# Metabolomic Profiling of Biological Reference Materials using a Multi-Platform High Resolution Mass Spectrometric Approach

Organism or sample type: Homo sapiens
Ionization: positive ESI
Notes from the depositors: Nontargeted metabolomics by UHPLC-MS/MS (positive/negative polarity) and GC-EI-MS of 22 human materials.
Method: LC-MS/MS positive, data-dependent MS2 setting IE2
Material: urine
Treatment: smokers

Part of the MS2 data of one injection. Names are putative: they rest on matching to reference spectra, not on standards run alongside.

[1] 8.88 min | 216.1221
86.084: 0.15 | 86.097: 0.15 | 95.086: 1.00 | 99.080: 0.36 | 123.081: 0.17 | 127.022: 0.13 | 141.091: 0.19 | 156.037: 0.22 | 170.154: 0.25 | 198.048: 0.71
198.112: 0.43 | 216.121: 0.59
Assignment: Composition C10H18NO4+; not identified further.
Peak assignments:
- m/z 216.121 C10H18NO4+ precursor
- m/z 198.112 C10H16NO3+ (loss of H2O)
- m/z 141.091 C8H13O2+ (loss of C2H5NO2)
- m/z 123.081 C8H11O+ (loss of C2H7NO3)
- m/z 99.080 C6H11O+
- m/z 95.086 C7H11+
- m/z 86.097 C5H12N+

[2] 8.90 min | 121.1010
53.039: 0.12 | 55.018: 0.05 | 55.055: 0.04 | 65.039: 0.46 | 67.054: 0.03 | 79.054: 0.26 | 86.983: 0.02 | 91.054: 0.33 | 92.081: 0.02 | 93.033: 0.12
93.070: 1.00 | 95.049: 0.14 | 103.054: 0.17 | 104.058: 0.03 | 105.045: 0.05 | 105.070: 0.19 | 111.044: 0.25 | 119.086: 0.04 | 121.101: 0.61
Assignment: Composition C9H13+; not identified further.
Peak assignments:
- m/z 121.101 C9H13+ precursor
- m/z 105.070 C8H9+ (loss of CH4)
- m/z 93.070 C7H9+ (loss of C2H4)
- m/z 91.054 C7H7+ (loss of C2H6)
- m/z 79.054 C6H7+ (loss of C3H6)
- m/z 65.039 C5H5+ (loss of C4H8)
- m/z 53.039 C4H5+ (loss of C5H8)

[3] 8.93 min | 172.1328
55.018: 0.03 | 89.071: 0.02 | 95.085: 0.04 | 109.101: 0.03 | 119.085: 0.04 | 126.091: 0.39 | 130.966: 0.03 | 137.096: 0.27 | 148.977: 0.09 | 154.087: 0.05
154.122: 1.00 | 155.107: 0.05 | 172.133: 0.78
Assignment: Formula C9H17NO2, ion [M+H]+. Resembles gabapentin (NCC1(CC(=O)O)CCCCC1) but not peak for peak; possibly an isomer. (Carboxylic acids and derivatives).
Peak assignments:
- m/z 172.133 C9H18NO2+ precursor
- m/z 155.107 C9H15O2+ (loss of NH3)
- m/z 154.122 C9H16NO+ (loss of H2O)
- m/z 137.096 C9H13O+ (loss of H2O + NH3)
- m/z 119.085 C9H11+ (loss of 2 H2O + NH3)
- m/z 109.101 C8H13+ (loss of CH5NO2)
- m/z 95.085 C7H11+ (loss of C2H7NO2)
- m/z 55.018 C3H3O+

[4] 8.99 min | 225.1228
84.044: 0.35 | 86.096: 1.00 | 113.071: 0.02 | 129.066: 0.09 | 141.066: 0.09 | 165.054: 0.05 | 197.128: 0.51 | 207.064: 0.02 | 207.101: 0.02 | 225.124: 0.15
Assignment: Composition C11H17N2O3+; not identified further. Class: Carboxylic acids and derivatives.
Peak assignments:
- m/z 225.124 C11H17N2O3+ precursor
- m/z 197.128 C10H17N2O2+ (loss of CO)
- m/z 165.054 C9H9O3+ (loss of C2H8N2)
- m/z 141.066 C6H9N2O2+ (loss of C5H8O)
- m/z 129.066 C5H9N2O2+ (loss of C6H8O)
- m/z 86.096 C5H12N+
- m/z 84.044 C4H6NO+

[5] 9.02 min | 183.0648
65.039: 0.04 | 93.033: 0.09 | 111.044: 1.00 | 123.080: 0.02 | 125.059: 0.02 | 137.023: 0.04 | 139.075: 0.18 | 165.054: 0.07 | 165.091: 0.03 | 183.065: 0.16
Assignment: Composition C9H11O4+; not identified further. Class: Benzene and substituted derivatives.
Peak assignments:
- m/z 183.065 C9H11O4+ precursor
- m/z 165.054 C9H9O3+ (loss of H2O)
- m/z 139.075 C8H11O2+ (loss of CO2)
- m/z 137.023 C7H5O3+ (loss of C2H6O)
- m/z 111.044 C6H7O2+ (loss of C3H4O2)
- m/z 93.033 C6H5O+ (loss of C3H6O3)
- m/z 65.039 C5H5+

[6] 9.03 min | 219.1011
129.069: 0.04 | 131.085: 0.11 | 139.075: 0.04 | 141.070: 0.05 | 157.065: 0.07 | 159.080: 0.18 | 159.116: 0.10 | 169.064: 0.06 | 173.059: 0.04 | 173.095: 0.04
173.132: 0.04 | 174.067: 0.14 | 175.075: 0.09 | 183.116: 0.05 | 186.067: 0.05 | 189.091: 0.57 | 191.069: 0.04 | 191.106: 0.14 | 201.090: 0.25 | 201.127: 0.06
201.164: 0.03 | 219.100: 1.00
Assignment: Composition C13H15O3+; not identified further.
Peak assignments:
- m/z 219.100 C13H15O3+ precursor
- m/z 201.090 C13H13O2+ (loss of H2O)
- m/z 191.106 C12H15O2+ (loss of CO)
- m/z 191.069 C11H11O3+ (loss of C2H4)
- m/z 189.091 C12H13O2+ (loss of CH2O)
- m/z 175.075 C11H11O2+ (loss of C2H4O)
- m/z 174.067 C11H10O2+•
- m/z 173.095 C12H13O+ (loss of CH2O2)
- m/z 173.059 C11H9O2+ (loss of C2H6O)
- m/z 169.064 C12H9O+ (loss of CH6O2)
- m/z 159.080 C11H11O+ (loss of C2H4O2)
- m/z 157.065 C11H9O+ (loss of C2H6O2)
- m/z 141.070 C11H9+ (loss of C2H6O3)
- m/z 139.075 C8H11O2+ (loss of C5H4O)
- m/z 131.085 C10H11+ (loss of C3H4O3)
- m/z 129.069 C10H9+ (loss of C3H6O3)

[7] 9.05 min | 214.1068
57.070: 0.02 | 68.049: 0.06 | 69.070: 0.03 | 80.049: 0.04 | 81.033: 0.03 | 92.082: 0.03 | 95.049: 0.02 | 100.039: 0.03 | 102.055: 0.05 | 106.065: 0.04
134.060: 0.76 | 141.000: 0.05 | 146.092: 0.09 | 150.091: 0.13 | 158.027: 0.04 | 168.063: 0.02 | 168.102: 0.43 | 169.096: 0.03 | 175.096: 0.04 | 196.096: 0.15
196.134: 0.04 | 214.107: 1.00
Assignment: Ion C10H16NO4+, likely [M+H]+ of C10H15NO4; structure open.
Ranked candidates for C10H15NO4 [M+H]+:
- kainic acid, C=C(C)C1CNC(C(=O)O)C1CC(=O)O, p=21%
- C#CCCCC(=O)NC(C(=O)O)C(C)O (in silico), p=12%
- CC1(C)OC(=O)CC2C(C(=O)O)NCC21, p=8%
- 2-(pent-4-ynylamino)pentanedioic acid, C#CCCCNC(CCC(=O)O)C(=O)O, p=4%
- none of these, p=55%
Peak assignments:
- m/z 214.107 C10H16NO4+ precursor
- m/z 196.096 C10H14NO3+ (loss of H2O)
- m/z 175.096 C8H15O4+ (loss of C2HN)
- m/z 168.102 C9H14NO2+ (loss of CH2O2)
- m/z 150.091 C9H12NO+ (loss of CH2O2 + H2O)
- m/z 134.060 C8H8NO+ (loss of C2H8O3)
- m/z 106.065 C7H8N+
- m/z 102.055 C4H8NO2+
- m/z 80.049 C5H6N+
- m/z 69.070 C5H9+
- m/z 68.049 C4H6N+

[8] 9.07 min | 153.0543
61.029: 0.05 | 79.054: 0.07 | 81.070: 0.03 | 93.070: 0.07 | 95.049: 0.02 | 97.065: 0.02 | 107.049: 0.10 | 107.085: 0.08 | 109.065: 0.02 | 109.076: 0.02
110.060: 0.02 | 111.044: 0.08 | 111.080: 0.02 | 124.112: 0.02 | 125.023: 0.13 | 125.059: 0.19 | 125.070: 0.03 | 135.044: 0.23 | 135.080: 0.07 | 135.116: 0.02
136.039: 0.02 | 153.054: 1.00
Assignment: Composition C8H9O3+; not identified further.
Peak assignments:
- m/z 153.054 C8H9O3+ precursor
- m/z 135.044 C8H7O2+ (loss of H2O)
- m/z 125.059 C7H9O2+ (loss of CO)
- m/z 125.023 C6H5O3+ (loss of C2H4)
- m/z 111.044 C6H7O2+ (loss of C2H2O)
- m/z 109.065 C7H9O+ (loss of CO2)
- m/z 107.049 C7H7O+ (loss of CH2O2)
- m/z 97.065 C6H9O+ (loss of C2O2)
- m/z 95.049 C6H7O+ (loss of C2H2O2)
- m/z 81.070 C6H9+ (loss of C2O3)
- m/z 79.054 C6H7+ (loss of C2H2O3)
- m/z 61.029 C2H5O2+ (loss of C6H4O)
